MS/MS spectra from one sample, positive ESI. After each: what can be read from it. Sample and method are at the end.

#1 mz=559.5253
strong (>30%): 416.3922 [C28H50NO+] 524.4878 [C36H62NO+ (loss of H2O + NH3)] 525.4716 542.4979 [C36H64NO2+ (loss of NH3)]
medium (5-30%): 399.3652 [C28H47O+] 402.3767 [C27H48NO+] 430.4081 [C29H52NO+] 507.4602 559.5244 [C36H67N2O2+ precursor]
weak (<5%): 95.0864 [C7H11+] 109.1023 388.3608 [C26H46NO+] 413.3799 444.4248
Call: Tentative composition C36H67N2O2+. RT 55.2 min.

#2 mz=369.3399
strong (>30%): 369.3397 [C23H45O3+ precursor]
medium (5-30%): 95.0865 [C7H11+] 97.1022 [C7H13+] 109.1022 [C8H13+] 123.1180 [C9H15+] 313.3131 [C20H41O2+ (loss of C3H4O)]
weak (<5%): 103.0764 [C5H11O2+] 111.1180 [C8H15+] 125.1336 [C9H17+] 135.1178 [C10H15+] 137.1337 [C10H17+] 151.1495 [C11H19+] 277.2914 [C20H37+ (loss of C3H8O3)] 295.3021 [C20H39O+ (loss of C3H6O2)]
Call: Ion formula C23H45O3+; adduct and structure open. RT 53.9 min.

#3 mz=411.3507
strong (>30%): 321.2816 [C21H37O2+ (loss of C4H10O2)] 357.3031 [C21H41O4+ (loss of C4H6)] 411.3503 [C25H47O4+ precursor]
medium (5-30%): 95.0864 [C7H11+] 97.1021 [C7H13+] 109.1022 [C8H13+] 121.1022 [C9H13+] 135.1180 [C10H15+] 149.1337 [C11H17+] 275.2757 [C20H35+] 293.2864 [C20H37O+] 303.2708 339.2919 [C21H39O3+ (loss of C4H8O)] 393.3398 [C25H45O3+ (loss of H2O)]
Call: Tentative composition C25H47O4+. RT 56.2 min.

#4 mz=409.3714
strong (>30%): 95.0865 [C7H11+] 97.1021 [C7H13+] 109.1022 [C8H13+] 111.1179 [C8H15+] 123.1180 [C9H15+] 309.3179 [C21H41O+] 319.3021 [C22H39O+ (loss of C4H10O2)]
medium (5-30%): 121.1022 [C9H13+] 125.1336 [C9H17+] 135.1180 [C10H15+] 137.1337 [C10H17+] 149.1339 [C11H17+] 291.3072 [C21H39+] 337.3132 [C22H41O2+ (loss of C4H8O)]
Call: Ion formula C26H49O3+; adduct and structure open. RT 43.9 min.

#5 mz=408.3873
strong (>30%): 144.1398 [C8H18NO+]
medium (5-30%): 115.1131 [C7H15O+] 127.1131 [C8H15O+] 247.2447 [C18H31+] 265.2556 [C18H33O+] 282.2823 [C18H36NO+] 408.3886 [C26H50NO2+ precursor]
weak (<5%): 95.0866 97.1023 109.1024 121.1025 126.1291 135.1183 149.1341
Call: Ion formula C26H50NO2+; adduct and structure open. RT 50.6 min.

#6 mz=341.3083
strong (>30%): 341.3086 [C21H41O3+ precursor]
medium (5-30%): 95.0866 [C7H11+] 97.1022 [C7H13+] 109.1023 [C8H13+] 285.2818 [C18H37O2+ (loss of C3H4O)]
weak (<5%): 103.0764 [C5H11O2+] 111.1180 [C8H15+] 117.0922 [C6H13O2+] 123.1181 [C9H15+] 125.1339 [C9H17+] 137.1337 [C10H17+] 151.1497 [C11H19+] 249.2601 [C18H33+ (loss of C3H8O3)] 267.2712 [C18H35O+ (loss of C3H6O2)]
Call: Ion formula C21H41O3+; adduct and structure open. Likely class: Glycerolipids. RT 43.8 min.

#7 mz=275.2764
strong (>30%): 275.2763 [C20H35+ precursor]
medium (5-30%): 95.0866 [C7H11+] 121.1025 [C9H13+] 135.1183 [C10H15+] 149.1341 [C11H17+] 163.1499 [C12H19+] 177.1657 [C13H21+ (loss of C7H14)]
weak (<5%): 93.0709 [C7H9+] 107.0868 [C8H11+] 109.1024 [C8H13+] 123.1181 [C9H15+] 191.1815 [C14H23+ (loss of C6H12)] 205.1971 [C15H25+ (loss of C5H10)] 219.2131 [C16H27+ (loss of C4H8)]
Call: Ion formula C20H35+; adduct and structure open. Likely class: Unsaturated hydrocarbons. RT 43.3 min.

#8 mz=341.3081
strong (>30%): 341.3081 [C21H41O3+ precursor]
medium (5-30%): 95.0864 [C7H11+] 97.1021 [C7H13+] 109.1022 [C8H13+] 111.1179 [C8H15+] 123.1179 [C9H15+] 285.2814 [C18H37O2+ (loss of C3H4O)]
weak (<5%): 103.0762 [C5H11O2+] 117.0920 [C6H13O2+] 135.1180 [C10H15+] 137.1336 [C10H17+] 139.1131 [C9H15O+] 151.1493 [C11H19+] 267.2709 [C18H35O+ (loss of C3H6O2)]
Call: Ion formula C21H41O3+; adduct and structure open. Likely class: Glycerolipids. RT 45.8 min.

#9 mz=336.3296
strong (>30%): 336.3292 [C22H42NO+ precursor]
medium (5-30%): 95.0865 [C7H11+] 109.1022 [C8H13+] 301.2917 [C22H37+ (loss of H2O + NH3)] 319.3024 [C22H39O+ (loss of NH3)]
weak (<5%): 97.1021 [C7H13+] 111.1179 [C8H15+] 114.0924 [C6H12NO+] 121.1023 [C9H13+] 123.1180 [C9H15+] 128.1081 [C7H14NO+] 135.1181 [C10H15+] 137.1337 [C10H17+] 149.1337 [C11H17+]
Call: Ion formula C22H42NO+; adduct and structure open. RT 46.6 min.

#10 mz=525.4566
strong (>30%): 363.3295 [C24H43O2+] 399.3508 [C24H47O4+] 435.3878 [C28H51O3+ (loss of C4H10O2)] 453.3981 [C28H53O4+ (loss of C4H8O)]
medium (5-30%): 95.0865 [C7H11+] 97.1022 [C7H13+] 109.1022 [C8H13+] 317.3234 [C23H41+] 335.3343 [C23H43O+] 345.3186 361.3135 381.3397 [C24H45O3+] 469.1219 525.4560 [C32H61O5+ precursor]
Call: Ion C32H61O5+; neutral C32H60O5, RDBE 3; structure open. RT 53.7 min.

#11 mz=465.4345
strong (>30%): 95.0865 [C7H11+] 97.1021 [C7H13+] 109.1022 [C8H13+] 111.1179 [C8H15+] 123.1180 [C9H15+] 137.1337 [C10H17+] 347.3703 [C25H47+] 375.3656 [C26H47O+ (loss of C4H10O2)] 393.3764 [C26H49O2+ (loss of C4H8O)] 411.3872 [C26H51O3+ (loss of C4H6)] 465.4322 [C30H57O3+ precursor]
medium (5-30%): 125.1336 [C9H17+] 357.3549 365.3811 [C25H49O+]
Call: Tentative composition C30H57O3+. RT 57.0 min.

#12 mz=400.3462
strong (>30%): 311.2971 [C20H39O2+ (loss of C3H7NO2)] 382.3221
medium (5-30%): 97.1018 [C7H13+] 106.0416 [C7H6O+•] 113.8588 199.0746 199.1056 200.0811 223.0526 345.0442 372.8867
Call: Ion formula C23H46NO4+; adduct and structure open. RT 49.6 min.

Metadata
Organism or sample type: Mus musculus
Acquired on: LTQ Orbitrap Velos
Preparation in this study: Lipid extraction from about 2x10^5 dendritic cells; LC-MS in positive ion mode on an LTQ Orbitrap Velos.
Study design: Lipidomics of mouse dendritic cells infected with wild-type West Nile virus (NY strain), compared with mock-inoculated and untreated cells. Cells were sampled over a time course from 0 to 24 hours with two biological replicates per condition.
Material: dendritic cells
Method: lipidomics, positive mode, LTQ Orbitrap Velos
Time: 12 h
Treatment: mock inoculum
Title: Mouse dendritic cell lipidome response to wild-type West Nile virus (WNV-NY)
